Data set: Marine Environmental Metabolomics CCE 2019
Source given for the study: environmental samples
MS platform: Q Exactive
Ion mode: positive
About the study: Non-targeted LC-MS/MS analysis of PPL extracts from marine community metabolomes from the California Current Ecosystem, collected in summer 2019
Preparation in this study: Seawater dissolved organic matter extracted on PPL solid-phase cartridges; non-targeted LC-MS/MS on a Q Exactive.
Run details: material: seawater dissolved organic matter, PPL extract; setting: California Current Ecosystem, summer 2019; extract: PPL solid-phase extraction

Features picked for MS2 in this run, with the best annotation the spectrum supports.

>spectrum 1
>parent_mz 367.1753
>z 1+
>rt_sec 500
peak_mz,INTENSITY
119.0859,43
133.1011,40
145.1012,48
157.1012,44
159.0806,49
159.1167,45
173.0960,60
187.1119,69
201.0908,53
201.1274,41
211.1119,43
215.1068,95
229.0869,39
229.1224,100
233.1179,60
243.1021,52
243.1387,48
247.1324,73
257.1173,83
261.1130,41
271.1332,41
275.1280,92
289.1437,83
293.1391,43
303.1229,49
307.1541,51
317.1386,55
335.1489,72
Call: C19H27O7+; most likely C19H26O7 as [M+H]+. No structure assigned. (p = 0.94).
Fragment ions: m/z 119.0859 C9H11+; m/z 133.1011 C10H13+; m/z 145.1012 C11H13+; m/z 157.1012 C12H13+; m/z 159.0806 C11H11O+; m/z 159.1167 C12H15+; m/z 173.0960 C12H13O+; m/z 187.1119 C13H15O+; m/z 201.0908 C13H13O2+; m/z 201.1274 C14H17O+; m/z 215.1068 C14H15O2+; m/z 229.1224 C15H17O2+; m/z 233.1179 C14H17O3+; m/z 243.1387 C16H19O2+; m/z 257.1173 C16H17O3+; m/z 261.1130 C15H17O4+; m/z 271.1332 C17H19O3+ (C2H8O4 lost); m/z 275.1280 C16H19O4+ (C3H8O3 lost); m/z 289.1437 C17H21O4+ (C2H6O3 lost); m/z 293.1391 C16H21O5+ (C3H6O2 lost); m/z 303.1229 C17H19O5+ (C2H8O2 lost); m/z 307.1541 C17H23O5+ (C2H4O2 lost); m/z 317.1386 C18H21O5+ (CH6O2 lost); m/z 335.1489 C18H23O6+ (CH4O lost)

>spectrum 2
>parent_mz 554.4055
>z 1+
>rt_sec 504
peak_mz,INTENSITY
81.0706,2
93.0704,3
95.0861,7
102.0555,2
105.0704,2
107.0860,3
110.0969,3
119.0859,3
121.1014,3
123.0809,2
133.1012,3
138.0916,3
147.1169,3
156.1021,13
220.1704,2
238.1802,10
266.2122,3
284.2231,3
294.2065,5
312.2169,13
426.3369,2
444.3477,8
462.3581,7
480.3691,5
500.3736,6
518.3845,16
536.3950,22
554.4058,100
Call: C31H56NO7+; most likely C31H55NO7 as [M+H]+. No structure assigned. (p = 0.89).
Fragment ions: m/z 81.0706 C6H9+; m/z 93.0704 C7H9+; m/z 95.0861 C7H11+; m/z 102.0555 C4H8NO2+; m/z 105.0704 C8H9+; m/z 107.0860 C8H11+; m/z 110.0969 C7H12N+; m/z 119.0859 C9H11+; m/z 121.1014 C9H13+; m/z 123.0809 C8H11O+; m/z 133.1012 C10H13+; m/z 138.0916 C8H12NO+; m/z 147.1169 C11H15+; m/z 156.1021 C8H14NO2+; m/z 220.1704 C14H22NO+; m/z 238.1802 C14H24NO2+; m/z 266.2122 C16H28NO2+; m/z 284.2231 C16H30NO3+; m/z 294.2065 C17H28NO3+; m/z 312.2169 C17H30NO4+; m/z 426.3369 C28H44NO2+; m/z 444.3477 C28H46NO3+; m/z 462.3581 C28H48NO4+ (C3H8O3 lost); m/z 480.3691 C28H50NO5+ (C3H6O2 lost); m/z 500.3736 C31H50NO4+ (3 H2O lost); m/z 518.3845 C31H52NO5+ (2 H2O lost); m/z 536.3950 C31H54NO6+ (H2O lost); m/z 554.4058 C31H56NO7+ precursor

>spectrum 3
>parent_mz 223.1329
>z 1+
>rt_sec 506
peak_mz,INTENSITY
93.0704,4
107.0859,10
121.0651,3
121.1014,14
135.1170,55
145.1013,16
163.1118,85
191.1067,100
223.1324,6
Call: The ion is C13H19O3+. (p = 1.00).
Fragment ions: m/z 107.0859 C8H11+; m/z 121.1014 C9H13+; m/z 135.1170 C10H15+ (C3H4O3 lost); m/z 145.1013 C11H13+ (C2H6O3 lost); m/z 163.1118 C11H15O+ (C2H4O2 lost); m/z 191.1067 C12H15O2+ (CH4O lost); m/z 223.1324 C13H19O3+ precursor

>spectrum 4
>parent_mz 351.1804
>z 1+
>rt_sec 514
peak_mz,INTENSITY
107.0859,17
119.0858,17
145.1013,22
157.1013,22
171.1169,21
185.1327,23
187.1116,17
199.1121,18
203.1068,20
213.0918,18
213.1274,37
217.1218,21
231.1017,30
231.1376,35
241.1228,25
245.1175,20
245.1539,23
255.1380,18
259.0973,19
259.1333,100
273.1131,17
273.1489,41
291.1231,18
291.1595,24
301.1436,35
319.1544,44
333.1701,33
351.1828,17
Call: C19H27O6+; most likely C19H26O6 as [M+H]+. No structure assigned. (p = 0.87).
Fragment ions: m/z 107.0859 C8H11+; m/z 119.0858 C9H11+; m/z 145.1013 C11H13+; m/z 157.1013 C12H13+; m/z 171.1169 C13H15+; m/z 185.1327 C14H17+; m/z 187.1116 C13H15O+; m/z 199.1121 C14H15O+; m/z 203.1068 C13H15O2+; m/z 213.1274 C15H17O+; m/z 231.1017 C14H15O3+; m/z 241.1228 C16H17O2+; m/z 245.1175 C15H17O3+; m/z 245.1539 C16H21O2+; m/z 255.1380 C17H19O2+ (C2H8O4 lost); m/z 259.1333 C16H19O3+ (C3H8O3 lost); m/z 273.1131 C16H17O4+ (C3H10O2 lost); m/z 273.1489 C17H21O3+ (C2H6O3 lost); m/z 291.1231 C16H19O5+ (C3H8O lost); m/z 291.1595 C17H23O4+ (C2H4O2 lost); m/z 301.1436 C18H21O4+ (CH6O2 lost); m/z 319.1544 C18H23O5+ (CH4O lost); m/z 333.1701 C19H25O5+ (H2O lost); m/z 351.1828 C19H27O6+ precursor

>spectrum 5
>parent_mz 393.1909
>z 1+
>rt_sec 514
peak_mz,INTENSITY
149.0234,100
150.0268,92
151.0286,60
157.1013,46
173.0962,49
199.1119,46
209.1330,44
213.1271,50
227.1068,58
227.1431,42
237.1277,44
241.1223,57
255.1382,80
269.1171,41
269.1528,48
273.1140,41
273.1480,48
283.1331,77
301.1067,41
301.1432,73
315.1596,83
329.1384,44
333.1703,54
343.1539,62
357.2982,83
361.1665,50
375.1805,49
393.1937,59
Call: The ion is C21H29O7+. (p = 0.97).
Fragment ions: m/z 149.0234 C8H5O3+; m/z 157.1013 C12H13+; m/z 173.0962 C12H13O+; m/z 199.1119 C14H15O+; m/z 209.1330 C16H17+; m/z 213.1271 C15H17O+; m/z 227.1068 C15H15O2+; m/z 227.1431 C16H19O+; m/z 241.1223 C16H17O2+; m/z 255.1382 C17H19O2+; m/z 283.1331 C18H19O3+; m/z 315.1596 C19H23O4+ (C2H6O3 lost); m/z 329.1384 C19H21O5+ (C2H8O2 lost); m/z 333.1703 C19H25O5+ (C2H4O2 lost); m/z 343.1539 C20H23O5+ (CH6O2 lost); m/z 361.1665 C20H25O6+ (CH4O lost); m/z 375.1805 C21H27O6+ (H2O lost); m/z 393.1937 C21H29O7+ precursor

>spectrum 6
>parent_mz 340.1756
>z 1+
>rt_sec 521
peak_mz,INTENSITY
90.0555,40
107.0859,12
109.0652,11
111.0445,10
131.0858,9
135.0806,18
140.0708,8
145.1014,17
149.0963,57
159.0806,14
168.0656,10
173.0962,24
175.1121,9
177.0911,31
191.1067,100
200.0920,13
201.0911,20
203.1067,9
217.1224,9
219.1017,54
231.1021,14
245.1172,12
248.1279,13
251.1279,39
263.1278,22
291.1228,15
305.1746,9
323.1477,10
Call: The ion is C17H26NO6+. (p = 0.99).
Fragment ions: m/z 90.0555 C3H8NO2+; m/z 107.0859 C8H11+; m/z 109.0652 C7H9O+; m/z 111.0445 C6H7O2+; m/z 131.0858 C10H11+; m/z 135.0806 C9H11O+; m/z 140.0708 C7H10NO2+; m/z 145.1014 C11H13+; m/z 149.0963 C10H13O+; m/z 159.0806 C11H11O+; m/z 168.0656 C8H10NO3+; m/z 173.0962 C12H13O+; m/z 175.1121 C12H15O+; m/z 177.0911 C11H13O2+; m/z 191.1067 C12H15O2+; m/z 200.0920 C9H14NO4+; m/z 203.1067 C13H15O2+; m/z 217.1224 C14H17O2+; m/z 219.1017 C13H15O3+; m/z 231.1021 C14H15O3+; m/z 245.1172 C15H17O3+ (C2H9NO3 lost); m/z 248.1279 C14H18NO3+ (C3H8O3 lost); m/z 251.1279 C14H19O4+ (C3H7NO2 lost); m/z 263.1278 C15H19O4+ (C2H7NO2 lost); m/z 291.1228 C16H19O5+ (CH7NO lost)

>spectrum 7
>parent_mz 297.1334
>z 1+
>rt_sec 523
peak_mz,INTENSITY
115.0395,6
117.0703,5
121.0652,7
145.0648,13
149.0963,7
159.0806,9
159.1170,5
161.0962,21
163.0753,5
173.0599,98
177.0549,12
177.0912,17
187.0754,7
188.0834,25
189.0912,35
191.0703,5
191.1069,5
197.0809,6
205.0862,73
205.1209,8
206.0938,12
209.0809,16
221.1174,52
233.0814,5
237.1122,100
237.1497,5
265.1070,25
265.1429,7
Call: C15H21O6+; most likely C15H20O6 as [M+H]+. No structure assigned. (p = 0.90).
Fragment ions: m/z 115.0395 C5H7O3+; m/z 117.0703 C9H9+; m/z 121.0652 C8H9O+; m/z 145.0648 C10H9O+; m/z 149.0963 C10H13O+; m/z 159.0806 C11H11O+; m/z 159.1170 C12H15+; m/z 161.0962 C11H13O+; m/z 163.0753 C10H11O2+; m/z 177.0549 C10H9O3+; m/z 177.0912 C11H13O2+; m/z 187.0754 C12H11O2+; m/z 188.0834 C12H12O2+•; m/z 189.0912 C12H13O2+; m/z 191.0703 C11H11O3+; m/z 191.1069 C12H15O2+; m/z 197.0809 C10H13O4+; m/z 205.0862 C12H13O3+ (C3H8O3 lost); m/z 206.0938 C12H14O3+•; m/z 209.0809 C11H13O4+ (C4H8O2 lost); m/z 221.1174 C13H17O3+ (C2H4O3 lost); m/z 233.0814 C13H13O4+ (C2H8O2 lost); m/z 237.1122 C13H17O4+ (C2H4O2 lost); m/z 265.1070 C14H17O5+ (CH4O lost)

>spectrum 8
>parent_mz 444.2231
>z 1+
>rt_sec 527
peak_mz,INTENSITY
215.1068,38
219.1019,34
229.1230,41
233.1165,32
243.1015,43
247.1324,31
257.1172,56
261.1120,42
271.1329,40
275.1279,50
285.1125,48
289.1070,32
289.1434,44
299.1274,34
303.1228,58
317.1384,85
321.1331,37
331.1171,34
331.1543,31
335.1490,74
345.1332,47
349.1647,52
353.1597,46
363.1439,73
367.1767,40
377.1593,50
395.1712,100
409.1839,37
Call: C21H34NO9+; most likely C21H30O9 as [M+NH4]+. No structure assigned. (p = 0.97).
Fragment ions: m/z 215.1068 C14H15O2+; m/z 219.1019 C13H15O3+; m/z 229.1230 C15H17O2+; m/z 243.1015 C15H15O3+; m/z 317.1384 C18H21O5+; m/z 331.1543 C19H23O5+; m/z 335.1490 C18H23O6+; m/z 345.1332 C19H21O6+ (C2H13NO3 lost); m/z 349.1647 C19H25O6+ (C2H9NO3 lost); m/z 353.1597 C18H25O7+ (C3H9NO2 lost); m/z 363.1439 C19H23O7+ (C2H11NO2 lost); m/z 367.1767 C19H27O7+ (C2H7NO2 lost); m/z 377.1593 C20H25O7+ (CH9NO2 lost); m/z 395.1712 C20H27O8+ (CH7NO lost)
